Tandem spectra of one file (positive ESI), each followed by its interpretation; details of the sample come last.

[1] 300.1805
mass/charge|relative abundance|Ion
55.019|8.2|C3H3O+
55.055|23.8|C4H7+
57.034|4.7|C3H5O+
60.045|44.6|C2H6NO+
67.055|15.3|C5H7+
69.071|6.7|C5H9+
76.040|5.2|C2H6NO2+
79.055|18.7|C6H7+
81.034|11.0|C5H5O+
81.071|13.3|C6H9+
83.050|12.6|C5H7O+
83.086|12.8|C6H11+
85.029|14.7|C4H5O2+
88.040|6.1|C3H6NO2+
91.054|8.2|C7H7+
93.070|13.4|C7H9+
95.050|5.0|C6H7O+
95.086|5.7|C7H11+
97.065|6.5|C6H9O+
97.102|18.7|C7H13+
105.070|6.1|C8H9+
107.086|12.7|C8H11+
111.045|8.8|C6H7O2+
119.086|6.9|C9H11+
121.101|4.9|C9H13+
125.096|15.9|C8H13O+
131.085|4.6|C10H11+
135.117|8.7|C10H15+
145.101|8.5|C11H13+
153.127|5.9|C10H17O+
163.112|7.5|C11H15O+
173.096|5.1|C12H13O+
191.106|6.4|
193.122|4.5|C12H17O2+
286.047|18.7|
300.181|100.0|C15H26NO5+ (precursor)
Assignment: The ion is C15H26NO5+. CE 27.5.

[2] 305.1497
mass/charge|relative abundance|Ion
53.039|1.0|
67.055|2.1|
81.071|2.1|
91.055|3.4|
93.070|3.1|
94.066|1.7|
95.050|1.3|
97.066|1.2|
98.976|2.6|
108.081|1.6|
122.060|6.6|C7H8NO+
124.076|10.0|C7H10NO+
126.055|1.1|
136.076|100.0|C8H10NO+
138.091|1.3|
140.070|1.1|
152.071|17.1|C8H10NO2+
164.071|80.5|C9H10NO2+
166.086|2.7|
170.081|5.0|C8H12NO3+
182.081|16.4|C9H12NO3+
184.097|1.2|
287.139|5.9|C16H19N2O3+
305.150|2.3|C16H21N2O4+ (precursor)
Assignment: The ion is C16H21N2O4+. Class: Pyridines and derivatives. CE 27.5.

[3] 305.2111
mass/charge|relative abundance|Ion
55.019|22.6|C3H3O+
55.055|8.9|C4H7+
57.034|18.0|C3H5O+
67.055|17.3|C5H7+
69.071|5.6|C5H9+
79.055|43.0|C6H7+
81.071|21.9|C6H9+
85.065|7.2|C5H9O+
91.055|28.0|C7H7+
93.071|23.7|C7H9+
95.049|7.5|
95.086|9.6|C7H11+
105.070|17.6|C8H9+
107.050|14.5|C7H7O+
107.086|28.7|C8H11+
109.065|66.6|C7H9O+
117.070|12.4|C9H9+
119.086|12.9|C9H11+
121.065|7.0|C8H9O+
121.101|6.1|C9H13+
129.070|8.0|C10H9+
131.086|16.5|C10H11+
133.102|7.2|C10H13+
135.081|100.0|C9H11O+
143.086|6.6|C11H11+
145.101|13.3|C11H13+
147.081|5.4|C10H11O+
149.097|9.4|C10H13O+
157.101|6.2|C12H13+
159.117|7.7|C12H15+
161.096|10.4|C11H13O+
177.128|7.3|C12H17O+
217.159|20.2|C15H21O+
255.175|5.9|
273.185|29.2|
305.211|62.1|C19H29O3+ (precursor)
Assignment: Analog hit: Nandrolone | CC12CCC3C4CCC(=O)C=C4CCC3C1CCC2O | [M+H]+ | delta +30.0106 | +CH2O. 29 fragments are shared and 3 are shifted. Likely C19H28O3, observed as [M+H]+. Treat the relationship as a lead only. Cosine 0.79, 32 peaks. CE 27.5.

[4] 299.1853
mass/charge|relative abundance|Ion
53.039|8.4|C4H5+
55.055|15.1|C4H7+
57.034|8.0|C3H5O+
67.055|48.9|C5H7+
69.071|8.7|C5H9+
79.055|76.7|C6H7+
81.034|6.2|C5H5O+
81.071|40.5|C6H9+
83.050|15.5|C5H7O+
83.086|4.5|C6H11+
91.055|63.5|C7H7+
93.070|89.3|C7H9+
95.050|19.7|C6H7O+
95.086|18.9|C7H11+
97.065|5.4|C6H9O+
105.070|48.1|C8H9+
107.049|5.9|C7H7O+
107.086|17.3|C8H11+
109.065|8.8|C7H9O+
109.101|4.3|C8H13+
117.070|10.8|C9H9+
119.086|25.0|C9H11+
121.065|5.2|C8H9O+
123.080|7.4|C8H11O+
129.070|18.4|C10H9+
133.101|13.3|C10H13+
143.086|11.9|C11H11+
145.101|10.9|C11H13+
147.117|55.5|C11H15+
161.096|7.0|C11H13O+
161.133|12.4|C12H17+
171.117|40.4|C13H15+
189.127|18.3|C13H17O+
207.138|33.6|C13H19O2+
209.115|5.2|
281.175|100.0|C16H25O4+
Assignment: The ion is C16H27O5+. CE 27.5.

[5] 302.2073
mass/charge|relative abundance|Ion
55.055|5.1|C4H7+
56.965|2.3|
57.034|2.3|
67.055|2.5|
69.070|2.7|
70.066|10.8|C4H8N+
72.082|100.0|C4H10N+
79.055|3.0|
81.070|2.4|
84.081|3.2|
85.029|3.8|
86.097|43.7|C5H12N+
91.055|40.2|C7H7+
93.070|2.3|
97.029|4.0|C5H5O2+
98.976|6.8|
104.107|2.8|
116.986|2.4|
127.039|2.4|
132.102|8.3|C6H14NO2+
137.060|2.6|
143.118|60.0|C7H15N2O+
157.133|13.9|C8H17N2O+
171.113|34.6|C8H15N2O2+
184.074|2.6|
185.129|10.3|C9H17N2O2+
203.139|2.4|
204.123|2.7|
219.017|5.5|
229.108|5.1|
237.028|4.2|
258.147|4.2|
273.135|5.9|
279.037|4.1|
286.045|2.5|
287.051|8.3|
Assignment: Likely formula C14H27N3O4 ([M+H]+, ion C14H28N3O4+). CE 27.5.
Structure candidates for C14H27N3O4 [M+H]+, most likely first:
Ala-Val-Ile, CCC(C)C(NC(=O)C(NC(=O)C(C)N)C(C)C)C(=O)O: 0.17
Ala-Val-Leu, CC(C)CC(NC(=O)C(NC(=O)C(C)N)C(C)C)C(=O)O: 0.12
not listed: 0.71

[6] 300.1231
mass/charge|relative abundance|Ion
55.019|4.3|C3H3O+
55.055|3.1|
70.066|4.7|C4H8N+
91.055|5.8|C7H7+
93.070|8.0|C7H9+
98.976|2.6|
103.055|4.8|C8H7+
107.050|21.3|C7H7O+
115.054|3.4|
119.050|4.3|C8H7O+
121.029|4.8|C7H5O2+
121.065|93.9|C8H9O+
123.044|2.6|
133.065|4.5|C9H9O+
143.049|3.2|
145.065|3.5|
147.044|12.7|C9H7O2+
158.997|1.9|
160.057|2.5|
161.060|5.3|C10H9O2+
163.040|1.9|
167.086|4.9|C13H11+
169.062|2.4|
175.039|4.1|C10H7O3+
176.047|3.5|
177.070|2.1|
189.055|32.8|C11H9O3+
195.080|21.6|C14H11O+
198.067|2.2|
213.091|6.5|C14H13O2+
223.075|16.8|C15H11O2+
226.062|3.9|
241.086|68.2|C15H13O3+
282.170|2.0|
283.096|100.0|C17H15O4+
300.123|19.0|C17H18NO4+ (precursor)
Assignment: The ion is C17H18NO4+. CE 27.5.

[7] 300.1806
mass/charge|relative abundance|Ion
55.019|9.2|C3H3O+
55.055|25.8|C4H7+
57.034|4.7|C3H5O+
60.045|41.6|C2H6NO+
67.055|14.4|C5H7+
69.034|4.1|C4H5O+
69.071|5.4|C5H9+
76.040|3.8|C2H6NO2+
79.055|15.9|C6H7+
81.034|11.2|C5H5O+
81.071|13.6|C6H9+
83.050|12.1|C5H7O+
83.086|12.2|C6H11+
85.029|13.4|C4H5O2+
88.040|5.3|C3H6NO2+
91.055|7.6|C7H7+
93.071|14.4|C7H9+
95.049|4.2|C6H7O+
95.086|6.1|C7H11+
97.065|5.5|C6H9O+
97.102|18.0|C7H13+
107.050|5.5|C7H7O+
107.086|14.0|C8H11+
111.044|7.7|C6H7O2+
119.086|6.1|C9H11+
121.102|5.3|C9H13+
125.096|14.3|C8H13O+
131.085|4.2|C10H11+
135.117|8.3|C10H15+
145.101|9.6|C11H13+
153.127|5.9|C10H17O+
163.112|5.2|C11H15O+
191.106|3.9|
193.123|4.9|C12H17O2+
286.048|7.9|
300.181|100.0|C15H26NO5+ (precursor)
Assignment: The ion is C15H26NO5+. CE 27.5.

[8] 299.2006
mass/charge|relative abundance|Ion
55.055|5.9|C4H7+
67.055|5.3|C5H7+
69.071|4.5|C5H9+
79.055|5.5|C6H7+
81.071|7.0|C6H9+
83.050|4.0|C5H7O+
91.055|25.4|C7H7+
93.070|7.1|C7H9+
95.049|4.0|C6H7O+
95.086|7.2|C7H11+
99.081|3.1|
105.070|14.4|C8H9+
107.086|8.4|C8H11+
111.044|3.5|
116.062|6.3|
119.049|5.1|C8H7O+
119.086|14.8|C9H11+
121.065|3.3|
121.101|8.6|C9H13+
125.096|3.1|
129.070|8.1|C10H9+
131.086|40.8|C10H11+
133.101|4.2|C10H13+
135.080|3.1|
143.085|4.2|C11H11+
145.101|4.5|C11H13+
149.096|6.0|C10H13O+
157.101|5.8|C12H13+
159.081|100.0|C11H11O+
171.117|4.9|C13H15+
189.127|3.2|
199.112|4.2|C14H15O+
225.127|4.1|C16H17O+
263.179|3.6|
281.190|21.9|C20H25O+
299.201|38.5|C20H27O2+ (precursor)
Assignment: The ion is C20H27O2+. CE 27.5.

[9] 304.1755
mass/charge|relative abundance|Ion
55.055|13.7|C4H7+
56.050|9.8|C3H6N+
67.055|9.9|C5H7+
69.071|10.9|C5H9+
70.066|8.1|C4H8N+
76.040|52.5|C2H6NO2+
79.055|16.0|C6H7+
81.034|31.2|C5H5O+
81.071|17.1|C6H9+
83.050|9.2|C5H7O+
83.086|14.4|C6H11+
91.055|13.6|C7H7+
93.070|8.5|C7H9+
95.050|27.5|C6H7O+
95.086|7.7|C7H11+
97.065|12.1|C6H9O+
98.976|29.0|
105.071|13.1|C8H9+
107.086|8.2|C8H11+
116.986|8.7|
119.086|9.3|C9H11+
121.101|10.1|C9H13+
131.085|7.9|C10H11+
133.101|16.5|C10H13+
147.117|11.0|C11H15+
158.996|17.0|
175.112|8.3|C12H15O+
185.092|8.5|
193.122|29.3|C12H17O2+
196.134|22.1|C11H18NO2+
211.133|100.0|C12H19O3+
214.086|17.4|
223.092|12.2|
260.151|8.3|C12H22NO5+
286.139|7.8|
286.165|9.5|
Assignment: Likely formula C14H25NO6 ([M+H]+, ion C14H26NO6+). Class: Carboxylic acids and derivatives. CE 27.5.

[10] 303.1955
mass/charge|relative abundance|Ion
55.055|12.8|C4H7+
56.966|5.4|
67.055|25.9|C5H7+
69.071|9.3|C5H9+
79.055|10.6|C6H7+
81.071|12.3|C6H9+
83.086|11.7|C6H11+
91.055|11.4|C7H7+
93.071|16.2|C7H9+
95.050|28.4|C6H7O+
95.086|100.0|C7H11+
97.065|20.3|C6H9O+
105.070|11.9|C8H9+
107.086|20.9|C8H11+
109.102|8.2|C8H13+
119.086|13.0|C9H11+
121.065|5.8|C8H9O+
121.102|12.6|C9H13+
123.081|28.1|C8H11O+
125.097|5.4|C8H13O+
131.085|7.7|C10H11+
133.101|10.9|C10H13+
135.080|17.8|C9H11O+
135.117|4.6|C10H15+
145.102|6.2|C11H13+
147.081|5.0|C10H11O+
147.117|5.2|C11H15+
149.097|5.7|C10H13O+
151.075|20.2|C9H11O2+
159.081|4.8|C11H11O+
159.118|5.2|C12H15+
161.096|7.2|C11H13O+
184.074|8.5|
189.092|5.3|C12H13O2+
285.187|11.5|C19H25O2+
303.197|47.9|C19H27O3+ (precursor)
Assignment: The ion is C19H27O3+. CE 27.5.

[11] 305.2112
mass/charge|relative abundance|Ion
55.055|48.5|C4H7+
57.034|13.0|C3H5O+
67.055|51.9|C5H7+
69.071|29.4|C5H9+
79.055|85.6|C6H7+
81.071|92.0|C6H9+
83.086|23.3|C6H11+
91.055|100.0|C7H7+
93.070|83.6|C7H9+
95.086|48.0|C7H11+
105.070|82.6|C8H9+
107.050|14.5|C7H7O+
107.086|43.3|C8H11+
109.065|22.4|C7H9O+
117.070|55.8|C9H9+
119.086|43.9|C9H11+
121.065|13.4|C8H9O+
121.102|30.1|C9H13+
129.070|28.5|C10H9+
131.086|90.0|C10H11+
133.101|29.8|C10H13+
135.081|30.4|C9H11O+
135.117|18.6|C10H15+
143.086|57.0|C11H11+
145.101|89.3|C11H13+
147.081|16.6|C10H11O+
147.117|15.0|C11H15+
157.101|35.2|C12H13+
159.117|26.4|C12H15+
161.096|18.1|C11H13O+
171.117|28.1|C13H15+
175.111|14.4|C12H15O+
237.164|19.4|C18H21+
255.174|23.4|C18H23O+
273.185|68.7|C18H25O2+
305.211|54.7|C19H29O3+ (precursor)
Assignment: The ion is C19H29O3+. CE 27.5.

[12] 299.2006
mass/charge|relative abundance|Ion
55.055|9.2|C4H7+
67.055|13.4|C5H7+
69.071|9.3|C5H9+
79.055|15.5|C6H7+
81.071|15.1|C6H9+
91.055|18.4|C7H7+
93.071|18.8|C7H9+
95.050|46.4|C6H7O+
95.086|11.6|C7H11+
105.070|25.9|C8H9+
107.086|23.0|C8H11+
109.065|20.8|C7H9O+
109.101|12.9|C8H13+
117.070|9.7|C9H9+
119.086|41.9|C9H11+
121.065|10.7|C8H9O+
121.101|17.9|C9H13+
131.086|13.4|C10H11+
133.101|18.3|C10H13+
135.081|19.1|C9H11O+
143.086|17.7|C11H11+
145.101|41.7|C11H13+
157.101|17.7|C12H13+
159.117|15.7|C12H15+
161.096|9.1|C11H13O+
171.117|15.4|C13H15+
173.096|10.7|C12H13O+
173.132|9.5|C13H17+
183.117|10.4|C14H15+
197.132|12.6|C15H17+
199.149|11.4|C15H19+
225.127|12.6|C16H17O+
241.159|10.1|C17H21O+
253.195|12.4|C19H25+
281.190|20.4|
299.201|100.0|C20H27O2+ (precursor)
Assignment: The ion is C20H27O2+. CE 27.5.

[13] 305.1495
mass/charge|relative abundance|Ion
53.040|1.0|
67.055|1.0|
81.071|1.1|
91.055|2.8|
93.071|2.6|
95.050|1.0|
108.081|1.7|
122.060|3.1|
124.076|9.7|C7H10NO+
126.055|1.1|
130.050|1.7|
136.076|100.0|C8H10NO+
140.071|1.0|
152.071|19.1|C8H10NO2+
164.071|78.8|C9H10NO2+
170.081|6.8|C8H12NO3+
176.143|3.3|
182.081|17.9|C9H12NO3+
287.138|4.9|
305.149|2.9|C16H21N2O4+ (precursor)
Assignment: The ion is C16H21N2O4+. Class: Pyridines and derivatives. CE 27.5.

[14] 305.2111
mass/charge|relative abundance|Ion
55.019|3.1|
55.055|9.8|C4H7+
65.039|3.2|
67.055|44.3|C5H7+
69.071|5.3|C5H9+
79.055|16.5|C6H7+
81.071|19.5|C6H9+
83.086|2.8|
91.055|12.8|C7H7+
93.070|17.3|C7H9+
95.050|100.0|C6H7O+
95.086|10.0|C7H11+
97.065|5.5|C6H9O+
105.070|13.6|C8H9+
107.050|8.8|C7H7O+
107.086|7.1|C8H11+
109.065|8.2|C7H9O+
111.081|3.0|
117.070|5.3|C9H9+
119.086|5.8|C9H11+
121.065|7.0|C8H9O+
121.101|4.7|C9H13+
131.086|10.6|C10H11+
133.065|4.3|C9H9O+
133.101|3.2|
135.080|2.9|
135.117|4.8|C10H15+
143.086|6.7|C11H11+
145.102|7.5|C11H13+
147.081|5.9|C10H11O+
159.117|4.4|C12H15+
177.128|3.6|
205.123|2.8|
245.190|3.0|
273.185|36.9|C18H25O2+
305.211|12.8|C19H29O3+ (precursor)
Assignment: The ion is C19H29O3+. CE 27.5.

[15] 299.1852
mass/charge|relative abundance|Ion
53.039|7.5|C4H5+
55.055|21.3|C4H7+
56.966|7.0|
57.034|12.2|C3H5O+
67.055|48.0|C5H7+
69.071|14.5|C5H9+
79.055|66.7|C6H7+
81.034|10.9|C5H5O+
81.071|42.3|C6H9+
83.050|16.2|C5H7O+
84.045|7.3|
85.029|7.7|C4H5O2+
91.055|52.6|C7H7+
93.070|67.4|C7H9+
95.050|20.4|C6H7O+
95.086|27.8|C7H11+
97.065|7.3|C6H9O+
105.070|39.9|C8H9+
107.049|7.6|C7H7O+
107.086|20.8|C8H11+
109.101|7.6|C8H13+
117.070|9.4|C9H9+
119.086|24.6|C9H11+
121.101|9.6|C9H13+
129.070|17.1|C10H9+
133.101|12.3|C10H13+
143.085|9.3|C11H11+
145.101|14.0|C11H13+
147.117|37.6|C11H15+
161.133|15.8|C12H17+
171.117|31.6|C13H15+
189.127|12.4|C13H17O+
207.138|28.0|C13H19O2+
228.138|11.4|
256.133|11.4|
281.175|100.0|C16H25O4+
Assignment: The ion is C16H27O5+. CE 27.5.

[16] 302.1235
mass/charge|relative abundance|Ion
57.034|5.2|C3H5O+
61.029|5.2|C2H5O2+
67.055|7.3|C5H7+
69.034|12.0|C4H5O+
72.082|4.8|C4H10N+
79.055|6.6|C6H7+
81.034|7.0|C5H5O+
81.071|8.8|C6H9+
85.029|84.1|C4H5O2+
91.055|9.0|C7H7+
95.050|4.2|C6H7O+
97.029|41.9|C5H5O2+
99.044|3.7|
103.040|6.0|C4H7O3+
108.081|10.6|C7H10N+
109.029|10.8|C6H5O2+
122.060|7.5|C7H8NO+
125.060|7.9|C7H9O2+
126.055|5.7|C6H8NO2+
126.091|3.9|
127.039|17.6|C6H7O3+
136.076|20.2|C8H10NO+
140.071|43.3|C7H10NO2+
145.050|12.8|C6H9O4+
150.091|5.0|C9H12NO+
152.071|22.3|C8H10NO2+
154.087|6.7|C8H12NO2+
163.060|3.9|
164.071|24.2|C9H10NO2+
178.086|17.3|C10H12NO2+
182.081|100.0|C9H12NO3+
206.081|40.2|C11H12NO3+
218.081|4.3|
236.091|4.2|
248.092|12.7|C13H14NO4+
273.136|4.6|
Assignment: The ion is C13H20NO7+. CE 27.5.

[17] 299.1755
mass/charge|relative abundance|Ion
69.920|1.3|
70.066|1.4|C4H8N+
159.081|0.5|C11H11O+
160.112|1.3|C11H14N+
170.097|2.1|C12H12N+
171.105|0.5|
184.112|1.0|C13H14N+
185.120|3.2|C13H15N+•
186.128|4.5|C13H16N+
188.108|1.1|C12H14NO+
198.128|2.1|C14H16N+
199.099|0.7|
199.136|1.3|C14H17N+•
200.143|2.5|C14H18N+
202.122|1.1|
212.109|0.5|
212.143|5.6|C15H18N+
226.122|0.7|C15H16NO+
226.159|0.7|C16H20N+
227.095|0.6|
228.138|7.3|C15H18NO+
230.118|0.6|C14H16NO2+
238.123|1.2|C16H16NO+
240.103|0.6|C15H14NO2+
242.153|0.5|
252.137|0.5|
253.170|0.5|C17H21N2+
254.117|1.6|
255.125|1.1|C16H17NO2+•
256.133|8.8|C16H18NO2+
257.165|3.0|C16H21N2O+
270.148|1.4|
271.179|1.4|
281.165|1.2|C18H21N2O+
282.149|0.8|C18H20NO2+
299.175|100.0|C18H23N2O2+ (precursor)
Assignment: The ion is C18H23N2O2+. CE 27.5.

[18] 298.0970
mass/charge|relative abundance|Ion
61.012|4.9|C2H5S+
75.027|2.1|C3H7S+
97.029|1.3|C5H5O2+
136.062|100.0|C5H6N5+ protonated adenine
145.032|1.2|C6H9O2S+
163.043|1.6|C6H11O3S+ from *C1OC(CSC)C(O)C1O
298.097|5.2|C11H16N5O3S+ (precursor)
Assignment: [M+H]+, C11H15N5O3S, CSCC1OC(n2cnc3c(N)ncnc32)C(O)C1O, 5'-methylthioadenosine [level 2] A positional isomer or stereoisomer could give the same spectrum. Compound class: Nucleosides, nucleotides, and analogues > 5-deoxyribonucleosides. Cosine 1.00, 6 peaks. CE 27.5.

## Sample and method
Organism listed for the study: Boehmeria nivea
Mass spectrometer: Q Exactive
Data set: Reference metabolome of Boehmeria nivea, several tissues, redundant spectra removed
